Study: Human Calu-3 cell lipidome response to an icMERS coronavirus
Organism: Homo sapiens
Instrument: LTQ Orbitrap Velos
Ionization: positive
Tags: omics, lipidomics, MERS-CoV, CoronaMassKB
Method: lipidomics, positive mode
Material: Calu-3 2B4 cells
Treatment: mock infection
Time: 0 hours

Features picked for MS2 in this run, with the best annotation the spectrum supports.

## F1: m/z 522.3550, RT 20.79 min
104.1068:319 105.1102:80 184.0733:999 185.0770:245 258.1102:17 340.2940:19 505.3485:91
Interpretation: [M+H]+ of LPC 18:1, C26H52NO7P (rule-based lipid annotation).
Annotated peaks: m/z 104.1068 C5H14NO+; m/z 184.0733 C5H15NO4P+

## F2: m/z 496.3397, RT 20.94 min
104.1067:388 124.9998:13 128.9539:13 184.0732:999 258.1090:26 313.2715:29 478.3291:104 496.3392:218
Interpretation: Level 3: LPC 16:0 | C24H50NO7P | [M+H]+.
Annotated peaks: m/z 104.1067 C5H14NO+; m/z 184.0732 C5H15NO4P+; m/z 478.3291 C24H49NO6P+; m/z 496.3392 C24H51NO7P+ precursor

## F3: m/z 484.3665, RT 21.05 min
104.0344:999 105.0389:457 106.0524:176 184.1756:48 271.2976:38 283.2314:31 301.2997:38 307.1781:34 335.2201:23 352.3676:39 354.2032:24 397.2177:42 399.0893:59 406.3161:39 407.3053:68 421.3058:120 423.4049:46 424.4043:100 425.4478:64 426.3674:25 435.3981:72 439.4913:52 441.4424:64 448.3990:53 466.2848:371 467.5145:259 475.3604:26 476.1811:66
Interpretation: No annotation.

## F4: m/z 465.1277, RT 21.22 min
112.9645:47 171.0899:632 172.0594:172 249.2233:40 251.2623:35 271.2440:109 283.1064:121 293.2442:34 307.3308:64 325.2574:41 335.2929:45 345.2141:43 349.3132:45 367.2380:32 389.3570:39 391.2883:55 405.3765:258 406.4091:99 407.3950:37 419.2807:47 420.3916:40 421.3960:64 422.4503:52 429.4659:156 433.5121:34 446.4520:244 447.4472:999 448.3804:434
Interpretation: Not annotated.

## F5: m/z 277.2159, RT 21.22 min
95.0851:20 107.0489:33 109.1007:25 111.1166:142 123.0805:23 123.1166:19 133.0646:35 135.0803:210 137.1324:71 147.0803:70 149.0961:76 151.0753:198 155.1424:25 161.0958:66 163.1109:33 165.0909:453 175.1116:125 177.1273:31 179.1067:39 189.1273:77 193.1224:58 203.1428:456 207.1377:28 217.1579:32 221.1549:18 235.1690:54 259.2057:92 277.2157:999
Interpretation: The ion is C18H29O2+.
Annotated peaks: m/z 95.0851 C7H11+; m/z 107.0489 C7H7O+; m/z 109.1007 C8H13+; m/z 111.1166 C8H15+; m/z 123.0805 C8H11O+; m/z 123.1166 C9H15+; m/z 133.0646 C9H9O+; m/z 135.0803 C9H11O+; m/z 137.1324 C10H17+; m/z 147.0803 C10H11O+; m/z 149.0961 C10H13O+; m/z 151.0753 C9H11O2+; m/z 155.1424 C10H19O+; m/z 161.0958 C11H13O+; m/z 163.1109 C11H15O+; m/z 165.0909 C10H13O2+; m/z 175.1116 C12H15O+; m/z 177.1273 C12H17O+; m/z 179.1067 C11H15O2+; m/z 189.1273 C13H17O+; m/z 193.1224 C12H17O2+; m/z 203.1428 C14H19O+; m/z 207.1377 C13H19O2+; m/z 217.1579 C15H21O+; m/z 235.1690 C15H23O2+; m/z 259.2057 C18H27O+; m/z 277.2157 C18H29O2+ precursor

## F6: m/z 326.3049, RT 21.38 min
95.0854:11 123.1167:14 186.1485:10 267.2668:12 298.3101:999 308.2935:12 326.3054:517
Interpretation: The ion is C20H40NO2+.
Annotated peaks: m/z 298.3101 C19H40NO+; m/z 326.3054 C20H40NO2+ precursor

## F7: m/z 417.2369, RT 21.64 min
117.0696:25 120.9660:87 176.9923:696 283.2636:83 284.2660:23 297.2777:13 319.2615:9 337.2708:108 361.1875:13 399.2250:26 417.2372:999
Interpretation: Likely formula C19H39O6P ([M+Na]+, ion C19H39NaO6P+).
Possible structures for C19H39O6P [M+Na]+ (probability): (2-pentadecyl-1,3-dioxolan-4-yl)methyl dihydrogen phosphate, CCCCCCCCCCCCCCCC1OCC(COP(=O)(O)O)O1 (45%); not listed (55%)
Annotated peaks: m/z 176.9923 C3H7NaO5P+; m/z 283.2636 C18H35O2+; m/z 337.2708 C19H38NaO3+; m/z 417.2372 C19H39NaO6P+ precursor

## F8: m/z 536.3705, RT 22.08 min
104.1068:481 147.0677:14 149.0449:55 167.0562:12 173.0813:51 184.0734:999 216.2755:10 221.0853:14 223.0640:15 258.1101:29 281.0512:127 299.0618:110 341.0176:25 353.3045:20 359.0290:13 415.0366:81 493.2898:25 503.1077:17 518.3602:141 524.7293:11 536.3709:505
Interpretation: Level 3: LPC 19:1 | C27H54NO7P | [M+H]+.
Annotated peaks: m/z 104.1068 C5H14NO+; m/z 173.0813 C8H13O4+; m/z 184.0734 C5H15NO4P+; m/z 518.3602 C27H53NO6P+; m/z 536.3709 C27H55NO7P+ precursor

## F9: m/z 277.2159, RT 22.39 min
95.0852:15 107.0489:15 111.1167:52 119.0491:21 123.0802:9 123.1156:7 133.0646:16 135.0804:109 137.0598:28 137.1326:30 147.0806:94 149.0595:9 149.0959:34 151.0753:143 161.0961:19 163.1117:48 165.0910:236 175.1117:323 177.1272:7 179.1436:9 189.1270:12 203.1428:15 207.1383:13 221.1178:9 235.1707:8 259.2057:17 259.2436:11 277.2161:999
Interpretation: The ion is C18H29O2+.
Annotated peaks: m/z 95.0852 C7H11+; m/z 107.0489 C7H7O+; m/z 111.1167 C8H15+; m/z 119.0491 C8H7O+; m/z 133.0646 C9H9O+; m/z 135.0804 C9H11O+; m/z 137.0598 C8H9O2+; m/z 137.1326 C10H17+; m/z 147.0806 C10H11O+; m/z 149.0959 C10H13O+; m/z 151.0753 C9H11O2+; m/z 161.0961 C11H13O+; m/z 163.1117 C11H15O+; m/z 165.0910 C10H13O2+; m/z 175.1117 C12H15O+; m/z 203.1428 C14H19O+; m/z 207.1383 C13H19O2+; m/z 259.2057 C18H27O+; m/z 277.2161 C18H29O2+ precursor

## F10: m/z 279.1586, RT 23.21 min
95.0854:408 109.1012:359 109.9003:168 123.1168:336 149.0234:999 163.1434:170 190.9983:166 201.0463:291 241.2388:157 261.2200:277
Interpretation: Likely formula C16H22O4 ([M+H]+, ion C16H23O4+). Likely class: Benzene and substituted derivatives.
Possible structures for C16H22O4 [M+H]+ (probability): Dibutyl phthalate, CCCCOC(=O)c1ccccc1C(=O)OCCCC (30%); Diisobutyl phthalate, CC(C)COC(=O)c1ccccc1C(=O)OCC(C)C (5%); not listed (65%)
Annotated peaks: m/z 95.0854 C7H11+; m/z 109.1012 C8H13+; m/z 123.1168 C9H15+; m/z 149.0234 C8H5O3+

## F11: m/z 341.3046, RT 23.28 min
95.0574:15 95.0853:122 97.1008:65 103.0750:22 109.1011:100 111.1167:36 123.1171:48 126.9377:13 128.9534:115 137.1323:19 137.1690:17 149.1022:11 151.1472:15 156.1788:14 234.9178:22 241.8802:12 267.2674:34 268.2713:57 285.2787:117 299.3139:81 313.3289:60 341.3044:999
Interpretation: [M+H-H2O]+ of MG 18:0, C21H42O4.
Annotated peaks: m/z 95.0853 C7H11+; m/z 97.1008 C7H13+; m/z 103.0750 C5H11O2+; m/z 109.1011 C8H13+; m/z 111.1167 C8H15+; m/z 123.1171 C9H15+; m/z 137.1323 C10H17+; m/z 151.1472 C11H19+; m/z 267.2674 C18H35O+; m/z 285.2787 C18H37O2+; m/z 341.3044 C21H41O3+ precursor

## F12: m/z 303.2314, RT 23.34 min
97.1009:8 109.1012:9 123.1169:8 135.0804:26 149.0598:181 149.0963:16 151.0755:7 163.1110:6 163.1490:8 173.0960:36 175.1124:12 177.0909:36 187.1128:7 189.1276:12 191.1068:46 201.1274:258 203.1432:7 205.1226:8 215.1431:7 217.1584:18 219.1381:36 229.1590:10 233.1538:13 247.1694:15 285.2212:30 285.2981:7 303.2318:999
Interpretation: The ion is C20H31O2+.
Annotated peaks: m/z 135.0804 C9H11O+; m/z 149.0598 C9H9O2+; m/z 149.0963 C10H13O+; m/z 173.0960 C12H13O+; m/z 175.1124 C12H15O+; m/z 177.0909 C11H13O2+; m/z 189.1276 C13H17O+; m/z 191.1068 C12H15O2+; m/z 201.1274 C14H17O+; m/z 217.1584 C15H21O+; m/z 219.1381 C14H19O2+; m/z 233.1538 C15H21O2+; m/z 247.1694 C16H23O2+; m/z 285.2212 C20H29O+; m/z 303.2318 C20H31O2+ precursor

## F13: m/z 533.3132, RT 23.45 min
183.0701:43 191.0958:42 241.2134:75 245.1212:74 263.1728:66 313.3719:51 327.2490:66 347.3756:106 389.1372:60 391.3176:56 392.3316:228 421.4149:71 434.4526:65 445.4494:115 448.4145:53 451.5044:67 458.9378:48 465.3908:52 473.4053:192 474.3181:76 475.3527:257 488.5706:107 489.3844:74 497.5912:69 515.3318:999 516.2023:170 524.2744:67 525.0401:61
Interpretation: No confident match or formula.

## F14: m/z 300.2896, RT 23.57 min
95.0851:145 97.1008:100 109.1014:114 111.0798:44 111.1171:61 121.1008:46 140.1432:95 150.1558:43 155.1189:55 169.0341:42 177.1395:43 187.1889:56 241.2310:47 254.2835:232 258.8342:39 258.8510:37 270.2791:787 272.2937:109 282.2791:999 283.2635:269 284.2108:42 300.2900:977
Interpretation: Likely formula C18H37NO2 ([M+H]+, ion C18H38NO2+).
Possible structures for C18H37NO2 [M+H]+ (probability): Palmitoylethanolamide, CCCCCCCCCCCCCCCC(=O)NCCO (30%); not listed (70%)
Annotated peaks: m/z 95.0851 C7H11+; m/z 97.1008 C7H13+; m/z 109.1014 C8H13+; m/z 111.0798 C7H11O+; m/z 111.1171 C8H15+; m/z 121.1008 C9H13+; m/z 140.1432 C9H18N+; m/z 254.2835 C17H36N+; m/z 270.2791 C17H36NO+; m/z 272.2937 C17H38NO+; m/z 282.2791 C18H36NO+; m/z 283.2635 C18H35O2+; m/z 300.2900 C18H38NO2+ precursor

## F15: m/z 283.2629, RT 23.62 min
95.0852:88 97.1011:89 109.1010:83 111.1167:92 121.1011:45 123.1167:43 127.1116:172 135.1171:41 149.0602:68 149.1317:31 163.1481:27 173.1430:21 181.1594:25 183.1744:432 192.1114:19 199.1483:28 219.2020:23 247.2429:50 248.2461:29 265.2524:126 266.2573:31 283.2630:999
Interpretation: The ion is C18H35O2+.
Annotated peaks: m/z 95.0852 C7H11+; m/z 97.1011 C7H13+; m/z 109.1010 C8H13+; m/z 111.1167 C8H15+; m/z 121.1011 C9H13+; m/z 123.1167 C9H15+; m/z 127.1116 C8H15O+; m/z 135.1171 C10H15+; m/z 149.1317 C11H17+; m/z 181.1594 C12H21O+; m/z 183.1744 C12H23O+; m/z 247.2429 C18H31+; m/z 265.2524 C18H33O+; m/z 283.2630 C18H35O2+ precursor

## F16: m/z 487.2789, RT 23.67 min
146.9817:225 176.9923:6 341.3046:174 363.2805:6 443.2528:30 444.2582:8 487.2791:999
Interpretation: Likely formula C23H45O7P ([M+Na]+, ion C23H45NaO7P+). Likely class: Glycerophospholipids.
Possible structures for C23H45O7P [M+Na]+ (probability): CCCCCCCCCCCCCCCCCC(=O)OCC(O)COP1(=O)OCCO1 (in silico) (19%); not listed (81%)
Annotated peaks: m/z 146.9817 C2H5NaO4P+; m/z 341.3046 C21H41O3+; m/z 443.2528 C21H41NaO6P+; m/z 487.2791 C23H45NaO7P+ precursor

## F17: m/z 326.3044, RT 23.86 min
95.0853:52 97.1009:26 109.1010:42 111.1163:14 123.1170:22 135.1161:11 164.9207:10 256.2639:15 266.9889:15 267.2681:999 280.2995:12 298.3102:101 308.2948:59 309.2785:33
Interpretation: Likely formula C20H39NO2 ([M+H]+, ion C20H40NO2+).
Possible structures for C20H39NO2 [M+H]+ (probability): N-(2-oxoethyl)octadecanamide, CCCCCCCCCCCCCCCCCC(=O)NCC=O (26%); not listed (74%)
Annotated peaks: m/z 95.0853 C7H11+; m/z 109.1010 C8H13+; m/z 267.2681 C18H35O+; m/z 298.3102 C19H40NO+; m/z 308.2948 C20H38NO+

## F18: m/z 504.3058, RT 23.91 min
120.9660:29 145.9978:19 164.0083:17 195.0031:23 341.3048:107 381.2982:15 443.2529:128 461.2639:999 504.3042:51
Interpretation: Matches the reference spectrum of LPE 18:0: C23H48NO7P, ion [M+Na]+. Compound class: lysophosphatidylethanolamine.
Annotated peaks: m/z 145.9978 C2H6NNaO3P+; m/z 164.0083 C2H8NNaO4P+; m/z 195.0031 C3H9NaO6P+; m/z 341.3048 C21H41O3+; m/z 381.2982 C21H42NaO4+; m/z 443.2529 C21H41NaO6P+; m/z 461.2639 C21H43NaO7P+; m/z 504.3042 C23H48NNaO7P+ precursor

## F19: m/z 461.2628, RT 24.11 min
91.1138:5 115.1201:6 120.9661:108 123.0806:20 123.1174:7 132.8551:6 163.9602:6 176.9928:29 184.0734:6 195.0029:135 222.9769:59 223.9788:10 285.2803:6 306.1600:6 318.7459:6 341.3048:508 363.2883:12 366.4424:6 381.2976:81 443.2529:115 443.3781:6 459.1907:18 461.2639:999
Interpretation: LPA 18:0, C21H43O7P, [M+Na]+ (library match). Belongs to lysophosphatidic acid.
Annotated peaks: m/z 195.0029 C3H9NaO6P+; m/z 381.2976 C21H42NaO4+; m/z 443.2529 C21H41NaO6P+; m/z 461.2639 C21H43NaO7P+ precursor

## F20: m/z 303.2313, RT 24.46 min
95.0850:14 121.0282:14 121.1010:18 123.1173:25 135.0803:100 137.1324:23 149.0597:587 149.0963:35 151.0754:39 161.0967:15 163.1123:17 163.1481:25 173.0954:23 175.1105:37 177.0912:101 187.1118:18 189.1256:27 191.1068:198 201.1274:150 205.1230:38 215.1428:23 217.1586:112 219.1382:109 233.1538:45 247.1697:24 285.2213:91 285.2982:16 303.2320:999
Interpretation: The ion is C20H31O2+.
Annotated peaks: m/z 123.1173 C9H15+; m/z 135.0803 C9H11O+; m/z 149.0597 C9H9O2+; m/z 149.0963 C10H13O+; m/z 151.0754 C9H11O2+; m/z 163.1481 C12H19+; m/z 177.0912 C11H13O2+; m/z 191.1068 C12H15O2+; m/z 201.1274 C14H17O+; m/z 205.1230 C13H17O2+; m/z 217.1586 C15H21O+; m/z 219.1382 C14H19O2+; m/z 233.1538 C15H21O2+; m/z 247.1697 C16H23O2+; m/z 285.2213 C20H29O+; m/z 303.2320 C20H31O2+ precursor

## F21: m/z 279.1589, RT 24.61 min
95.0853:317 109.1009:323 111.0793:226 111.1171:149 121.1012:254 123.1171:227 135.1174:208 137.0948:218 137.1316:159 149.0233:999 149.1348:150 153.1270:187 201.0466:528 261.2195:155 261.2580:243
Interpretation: Likely formula C16H22O4 ([M+H]+, ion C16H23O4+). Likely class: Benzene and substituted derivatives.
Possible structures for C16H22O4 [M+H]+ (probability): Dibutyl phthalate, CCCCOC(=O)c1ccccc1C(=O)OCCCC (30%); Diisobutyl phthalate, CC(C)COC(=O)c1ccccc1C(=O)OCC(C)C (5%); not listed (65%)
Annotated peaks: m/z 95.0853 C7H11+; m/z 109.1009 C8H13+; m/z 111.1171 C8H15+; m/z 121.1012 C9H13+; m/z 123.1171 C9H15+; m/z 135.1174 C10H15+; m/z 137.1316 C10H17+; m/z 149.0233 C8H5O3+; m/z 153.1270 C10H17O+

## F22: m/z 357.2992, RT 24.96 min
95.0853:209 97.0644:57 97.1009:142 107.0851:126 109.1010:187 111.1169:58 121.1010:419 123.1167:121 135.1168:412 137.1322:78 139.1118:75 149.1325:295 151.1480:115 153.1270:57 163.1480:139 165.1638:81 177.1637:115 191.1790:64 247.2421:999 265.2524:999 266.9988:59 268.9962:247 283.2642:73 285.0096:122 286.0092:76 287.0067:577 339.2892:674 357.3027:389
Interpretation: Likely formula C21H40O4 ([M+H]+, ion C21H41O4+). Likely class: Glycerolipids.
Annotated peaks: m/z 95.0853 C7H11+; m/z 97.0644 C6H9O+; m/z 97.1009 C7H13+; m/z 107.0851 C8H11+; m/z 109.1010 C8H13+; m/z 111.1169 C8H15+; m/z 121.1010 C9H13+; m/z 123.1167 C9H15+; m/z 135.1168 C10H15+; m/z 137.1322 C10H17+; m/z 139.1118 C9H15O+; m/z 149.1325 C11H17+; m/z 151.1480 C11H19+; m/z 153.1270 C10H17O+; m/z 163.1480 C12H19+; m/z 165.1638 C12H21+; m/z 177.1637 C13H21+; m/z 191.1790 C14H23+; m/z 247.2421 C18H31+; m/z 265.2524 C18H33O+; m/z 339.2892 C21H39O3+; m/z 357.3027 C21H41O4+ precursor
